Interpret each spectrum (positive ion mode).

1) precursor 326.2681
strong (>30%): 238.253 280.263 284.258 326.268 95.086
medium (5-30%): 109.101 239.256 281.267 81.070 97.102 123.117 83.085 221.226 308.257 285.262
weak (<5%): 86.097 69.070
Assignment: C19H36NO3+; most likely C19H35NO3 as [M+H]+. No structure assigned. Retention 13.1 min.
Assigned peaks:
  m/z 69.070 C5H9+
  m/z 81.070 C6H9+
  m/z 83.085 C6H11+
  m/z 86.097 C5H12N+
  m/z 95.086 C7H11+
  m/z 97.102 C7H13+
  m/z 109.101 C8H13+
  m/z 123.117 C9H15+
  m/z 221.226 C16H29+
  m/z 238.253 C16H32N+ loss of C3H4O3
  m/z 280.263 C18H34NO+ loss of CH2O2
  m/z 284.258 C17H34NO2+ loss of C2H2O
  m/z 308.257 C19H34NO2+ loss of H2O
  m/z 326.268 precursor
Structure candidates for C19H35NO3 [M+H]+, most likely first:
  CCCCCCC=CCCCCCCCC(NC(C)=O)C(=O)O (in silico) 0.12
  other 0.88

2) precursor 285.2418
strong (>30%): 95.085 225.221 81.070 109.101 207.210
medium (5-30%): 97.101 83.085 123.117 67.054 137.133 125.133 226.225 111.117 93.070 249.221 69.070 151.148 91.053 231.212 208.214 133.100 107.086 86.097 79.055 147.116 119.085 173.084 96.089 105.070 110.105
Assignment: Composition C17H33O3+; not identified further. Retention 13.2 min.
Assigned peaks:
  m/z 67.054 C5H7+
  m/z 69.070 C5H9+
  m/z 79.055 C6H7+
  m/z 81.070 C6H9+
  m/z 83.085 C6H11+
  m/z 91.053 C7H7+
  m/z 93.070 C7H9+
  m/z 95.085 C7H11+
  m/z 97.101 C7H13+
  m/z 105.070 C8H9+
  m/z 107.086 C8H11+
  m/z 109.101 C8H13+
  m/z 111.117 C8H15+
  m/z 119.085 C9H11+
  m/z 123.117 C9H15+
  m/z 125.133 C9H17+
  m/z 133.100 C10H13+
  m/z 137.133 C10H17+
  m/z 147.116 C11H15+
  m/z 151.148 C11H19+
  m/z 207.210 C15H27+ loss of C2H6O3
  m/z 225.221 C15H29O+ loss of C2H4O2
  m/z 231.212 C17H27+ loss of 3 H2O
  m/z 249.221 C17H29O+ loss of 2 H2O

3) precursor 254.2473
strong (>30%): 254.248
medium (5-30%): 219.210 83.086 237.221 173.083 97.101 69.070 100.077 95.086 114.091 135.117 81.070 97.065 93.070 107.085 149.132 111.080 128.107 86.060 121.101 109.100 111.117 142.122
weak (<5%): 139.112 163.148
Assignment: Composition C16H32NO+; not identified further. Retention 13.2 min.
Assigned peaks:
  m/z 69.070 C5H9+
  m/z 81.070 C6H9+
  m/z 83.086 C6H11+
  m/z 86.060 C4H8NO+
  m/z 93.070 C7H9+
  m/z 95.086 C7H11+
  m/z 97.065 C6H9O+
  m/z 97.101 C7H13+
  m/z 107.085 C8H11+
  m/z 109.100 C8H13+
  m/z 111.080 C7H11O+
  m/z 111.117 C8H15+
  m/z 114.091 C6H12NO+
  m/z 121.101 C9H13+
  m/z 128.107 C7H14NO+
  m/z 135.117 C10H15+
  m/z 139.112 C9H15O+
  m/z 142.122 C8H16NO+
  m/z 219.210 C16H27+ loss of H2O + NH3
  m/z 237.221 C16H29O+ loss of NH3
  m/z 254.248 precursor

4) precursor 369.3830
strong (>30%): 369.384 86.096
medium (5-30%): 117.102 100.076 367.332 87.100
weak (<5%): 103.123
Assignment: C23H49N2O+; most likely C23H48N2O as [M+H]+. No structure assigned. Retention 13.4 min.
Assigned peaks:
  m/z 86.096 C5H12N+
  m/z 100.076 C5H10NO+
  m/z 103.123 C5H15N2+
  m/z 117.102 C5H13N2O+
  m/z 369.384 precursor

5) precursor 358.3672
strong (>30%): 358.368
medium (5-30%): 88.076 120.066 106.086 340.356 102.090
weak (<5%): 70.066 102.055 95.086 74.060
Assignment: Composition C22H48NO2+; not identified further. Retention 13.5 min.
Assigned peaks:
  m/z 95.086 C7H11+
  m/z 340.356 C22H46NO+ loss of H2O
  m/z 358.368 precursor

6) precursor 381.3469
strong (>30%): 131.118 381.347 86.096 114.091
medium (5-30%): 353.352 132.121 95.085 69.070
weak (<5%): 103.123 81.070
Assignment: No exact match. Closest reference: FA 17:1 amide of leucine ([M+H]+ 382.3316), shifted by -0.9840 (+HN -O). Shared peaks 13, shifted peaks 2. So [M+H]+ of C23H44N2O2. Reads as O replaced by NH (such as acid to amide). The scaffold is a hypothesis. Retention 13.7 min.
Assigned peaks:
  m/z 81.070 C6H9+
  m/z 86.096 C5H12N+
  m/z 95.085 C7H11+
  m/z 131.118 C6H15N2O+
  m/z 381.347 precursor

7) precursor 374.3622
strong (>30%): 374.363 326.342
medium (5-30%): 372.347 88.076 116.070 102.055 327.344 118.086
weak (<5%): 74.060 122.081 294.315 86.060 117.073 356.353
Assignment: C22H48NO3+; most likely C22H47NO3 as [M+H]+. No structure assigned. Retention 13.7 min.
Assigned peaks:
  m/z 74.060 C3H8NO+
  m/z 86.060 C4H8NO+
  m/z 88.076 C4H10NO+
  m/z 102.055 C4H8NO2+
  m/z 116.070 C5H10NO2+
  m/z 118.086 C5H12NO2+
  m/z 122.081 C4H12NO3+
  m/z 294.315 C20H40N+ loss of C2H8O3
  m/z 326.342 C21H44NO+ loss of CH4O2
  m/z 356.353 C22H46NO2+ loss of H2O
  m/z 374.363 precursor
Structure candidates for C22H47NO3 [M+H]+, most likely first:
  N,N-bis(2-hydroxyethyl)octadecan-1-amine oxide, CCCCCCCCCCCCCCCCCC[N+]([O-])(CCO)CCO 0.14
  other 0.86

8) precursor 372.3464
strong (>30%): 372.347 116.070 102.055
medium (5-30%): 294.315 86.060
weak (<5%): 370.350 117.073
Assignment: C22H46NO3+; most likely C22H45NO3 as [M+H]+. No structure assigned. Retention 13.9 min.
Assigned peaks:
  m/z 86.060 C4H8NO+
  m/z 102.055 C4H8NO2+
  m/z 116.070 C5H10NO2+
  m/z 294.315 C20H40N+ loss of C2H6O3
  m/z 372.347 precursor
Structure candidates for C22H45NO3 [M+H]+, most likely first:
  CCCCCCCCCCCCCCCCCCNC(C(=O)O)C(C)O 0.37
  CCCCCCCCCCCCCCCCCC[N+](C)([O-])CCC(=O)O (in silico) 0.03
  other 0.60

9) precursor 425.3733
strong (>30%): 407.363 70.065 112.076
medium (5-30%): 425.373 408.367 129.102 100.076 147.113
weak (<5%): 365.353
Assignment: C25H49N2O3+; most likely C25H48N2O3 as [M+H]+. No structure assigned. Retention 14.0 min.
Assigned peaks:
  m/z 70.065 C4H8N+
  m/z 100.076 C5H10NO+
  m/z 112.076 C6H10NO+
  m/z 129.102 C6H13N2O+
  m/z 147.113 C6H15N2O2+
  m/z 365.353 C23H45N2O+ loss of C2H4O2
  m/z 407.363 C25H47N2O2+ loss of H2O
  m/z 425.373 precursor

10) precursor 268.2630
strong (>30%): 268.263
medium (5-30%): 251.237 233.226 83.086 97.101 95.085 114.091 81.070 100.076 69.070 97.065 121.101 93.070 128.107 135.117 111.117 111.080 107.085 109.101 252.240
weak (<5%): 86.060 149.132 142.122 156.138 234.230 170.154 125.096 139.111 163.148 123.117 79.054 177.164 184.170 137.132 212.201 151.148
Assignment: Composition C17H34NO+; not identified further. Retention 14.1 min.
Assigned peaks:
  m/z 69.070 C5H9+
  m/z 79.054 C6H7+
  m/z 81.070 C6H9+
  m/z 83.086 C6H11+
  m/z 86.060 C4H8NO+
  m/z 93.070 C7H9+
  m/z 95.085 C7H11+
  m/z 97.065 C6H9O+
  m/z 97.101 C7H13+
  m/z 100.076 C5H10NO+
  m/z 107.085 C8H11+
  m/z 109.101 C8H13+
  m/z 111.080 C7H11O+
  m/z 111.117 C8H15+
  m/z 114.091 C6H12NO+
  m/z 121.101 C9H13+
  m/z 123.117 C9H15+
  m/z 125.096 C8H13O+
  m/z 128.107 C7H14NO+
  m/z 135.117 C10H15+
  m/z 137.132 C10H17+
  m/z 139.111 C9H15O+
  m/z 142.122 C8H16NO+
  m/z 151.148 C11H19+
  m/z 156.138 C9H18NO+
  m/z 170.154 C10H20NO+ loss of C7H14
  m/z 184.170 C11H22NO+ loss of C6H12
  m/z 212.201 C13H26NO+ loss of C4H8
  m/z 233.226 C17H29+ loss of H2O + NH3
  m/z 251.237 C17H31O+ loss of NH3
  m/z 268.263 precursor

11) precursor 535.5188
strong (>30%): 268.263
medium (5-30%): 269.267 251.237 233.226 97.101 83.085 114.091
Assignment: Composition C34H67N2O2+; not identified further. Retention 14.1 min.
Assigned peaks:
  m/z 83.085 C6H11+
  m/z 97.101 C7H13+
  m/z 114.091 C6H12NO+
  m/z 233.226 C17H29+
  m/z 251.237 C17H31O+
  m/z 268.263 C17H34NO+

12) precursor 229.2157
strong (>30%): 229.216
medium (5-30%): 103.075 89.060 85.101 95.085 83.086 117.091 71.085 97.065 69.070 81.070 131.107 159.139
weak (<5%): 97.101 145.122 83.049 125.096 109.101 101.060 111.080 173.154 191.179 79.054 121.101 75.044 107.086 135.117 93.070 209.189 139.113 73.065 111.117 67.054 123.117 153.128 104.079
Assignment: Composition C14H29O2+; not identified further. Class: Fatty Acyls. Retention 14.2 min.
Assigned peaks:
  m/z 67.054 C5H7+
  m/z 69.070 C5H9+
  m/z 71.085 C5H11+
  m/z 73.065 C4H9O+
  m/z 75.044 C3H7O2+
  m/z 79.054 C6H7+
  m/z 81.070 C6H9+
  m/z 83.049 C5H7O+
  m/z 83.086 C6H11+
  m/z 85.101 C6H13+
  m/z 93.070 C7H9+
  m/z 95.085 C7H11+
  m/z 97.065 C6H9O+
  m/z 97.101 C7H13+
  m/z 101.060 C5H9O2+
  m/z 103.075 C5H11O2+
  m/z 107.086 C8H11+
  m/z 109.101 C8H13+
  m/z 111.080 C7H11O+
  m/z 111.117 C8H15+
  m/z 117.091 C6H13O2+
  m/z 121.101 C9H13+
  m/z 123.117 C9H15+
  m/z 125.096 C8H13O+
  m/z 131.107 C7H15O2+ loss of C7H14
  m/z 145.122 C8H17O2+ loss of C6H12
  m/z 173.154 C10H21O2+ loss of C4H8
  m/z 229.216 precursor

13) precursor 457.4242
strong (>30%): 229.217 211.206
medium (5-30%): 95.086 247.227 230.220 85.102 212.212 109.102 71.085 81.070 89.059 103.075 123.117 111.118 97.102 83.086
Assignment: Composition C28H57O4+; not identified further. Retention 14.2 min.
Assigned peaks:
  m/z 71.085 C5H11+
  m/z 81.070 C6H9+
  m/z 83.086 C6H11+
  m/z 85.102 C6H13+
  m/z 95.086 C7H11+
  m/z 97.102 C7H13+
  m/z 103.075 C5H11O2+
  m/z 109.102 C8H13+
  m/z 123.117 C9H15+
  m/z 211.206 C14H27O+
  m/z 229.217 C14H29O2+
  m/z 247.227 C14H31O3+

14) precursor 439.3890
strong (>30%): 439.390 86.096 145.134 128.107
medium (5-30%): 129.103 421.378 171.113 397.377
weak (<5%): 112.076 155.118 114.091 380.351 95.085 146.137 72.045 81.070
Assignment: Composition C26H51N2O3+; not identified further. Retention 14.2 min.
Assigned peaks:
  m/z 72.045 C3H6NO+
  m/z 81.070 C6H9+
  m/z 86.096 C5H12N+
  m/z 95.085 C7H11+
  m/z 112.076 C6H10NO+
  m/z 114.091 C6H12NO+
  m/z 128.107 C7H14NO+
  m/z 129.103 C6H13N2O+
  m/z 145.134 C7H17N2O+
  m/z 155.118 C8H15N2O+
  m/z 171.113 C8H15N2O2+
  m/z 380.351 C24H46NO2+ loss of C2H5NO
  m/z 397.377 C24H49N2O2+ loss of C2H2O
  m/z 421.378 C26H49N2O2+ loss of H2O
  m/z 439.390 precursor

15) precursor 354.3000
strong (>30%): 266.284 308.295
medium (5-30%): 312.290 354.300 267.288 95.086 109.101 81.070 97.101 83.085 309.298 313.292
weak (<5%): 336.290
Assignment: C21H40NO3+; most likely C21H39NO3 as [M+H]+. No structure assigned. Retention 14.6 min.
Assigned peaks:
  m/z 81.070 C6H9+
  m/z 83.085 C6H11+
  m/z 95.086 C7H11+
  m/z 97.101 C7H13+
  m/z 109.101 C8H13+
  m/z 266.284 C18H36N+ loss of C3H4O3
  m/z 308.295 C20H38NO+ loss of CH2O2
  m/z 312.290 C19H38NO2+ loss of C2H2O
  m/z 336.290 C21H38NO2+ loss of H2O
  m/z 354.300 precursor
Structure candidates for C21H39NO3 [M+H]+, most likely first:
  CCCCCCCCC=CCCCCCCCC(NC(C)=O)C(=O)O (in silico) 0.16
  other 0.84

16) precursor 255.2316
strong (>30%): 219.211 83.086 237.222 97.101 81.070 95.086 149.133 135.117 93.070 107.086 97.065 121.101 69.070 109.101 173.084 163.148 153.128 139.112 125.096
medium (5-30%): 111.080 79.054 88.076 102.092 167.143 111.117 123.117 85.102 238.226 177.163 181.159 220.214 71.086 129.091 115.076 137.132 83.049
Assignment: Composition C16H31O2+; not identified further. Retention 14.6 min.
Assigned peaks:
  m/z 69.070 C5H9+
  m/z 71.086 C5H11+
  m/z 79.054 C6H7+
  m/z 81.070 C6H9+
  m/z 83.049 C5H7O+
  m/z 83.086 C6H11+
  m/z 85.102 C6H13+
  m/z 93.070 C7H9+
  m/z 95.086 C7H11+
  m/z 97.065 C6H9O+
  m/z 97.101 C7H13+
  m/z 107.086 C8H11+
  m/z 109.101 C8H13+
  m/z 111.080 C7H11O+
  m/z 111.117 C8H15+
  m/z 115.076 C6H11O2+
  m/z 121.101 C9H13+
  m/z 123.117 C9H15+
  m/z 125.096 C8H13O+
  m/z 129.091 C7H13O2+
  m/z 135.117 C10H15+
  m/z 137.132 C10H17+
  m/z 139.112 C9H15O+
  m/z 153.128 C10H17O+
  m/z 167.143 C11H19O+ loss of C5H12O
  m/z 177.163 C13H21+ loss of C3H10O2
  m/z 181.159 C12H21O+ loss of C4H10O
  m/z 219.211 C16H27+ loss of 2 H2O
  m/z 237.222 C16H29O+ loss of H2O

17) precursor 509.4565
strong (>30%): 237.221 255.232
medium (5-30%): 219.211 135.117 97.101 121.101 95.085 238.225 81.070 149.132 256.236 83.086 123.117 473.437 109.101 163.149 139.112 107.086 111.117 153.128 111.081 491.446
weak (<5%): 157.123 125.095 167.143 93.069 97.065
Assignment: Composition C32H61O4+; not identified further. Retention 14.6 min.
Assigned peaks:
  m/z 81.070 C6H9+
  m/z 83.086 C6H11+
  m/z 93.069 C7H9+
  m/z 95.085 C7H11+
  m/z 97.065 C6H9O+
  m/z 97.101 C7H13+
  m/z 107.086 C8H11+
  m/z 109.101 C8H13+
  m/z 111.081 C7H11O+
  m/z 111.117 C8H15+
  m/z 121.101 C9H13+
  m/z 123.117 C9H15+
  m/z 125.095 C8H13O+
  m/z 135.117 C10H15+
  m/z 139.112 C9H15O+
  m/z 149.132 C11H17+
  m/z 153.128 C10H17O+
  m/z 157.123 C9H17O2+
  m/z 167.143 C11H19O+
  m/z 219.211 C16H27+
  m/z 237.221 C16H29O+
  m/z 255.232 C16H31O2+
  m/z 473.437 C32H57O2+ loss of 2 H2O
  m/z 491.446 C32H59O3+ loss of H2O

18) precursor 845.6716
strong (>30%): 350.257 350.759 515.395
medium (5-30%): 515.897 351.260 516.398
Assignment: Unassigned. Retention 14.7 min.

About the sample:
Organism or sample type: Burkholderia
Acquired on: impact
Sample: time: 48 h; extract: ethyl acetate; strain: Burkholderia cenocepacia K56-2; medium: LB
Dataset: Burkholderia trimethoprim LB
Tags: Burkholderia, Trimethoprim
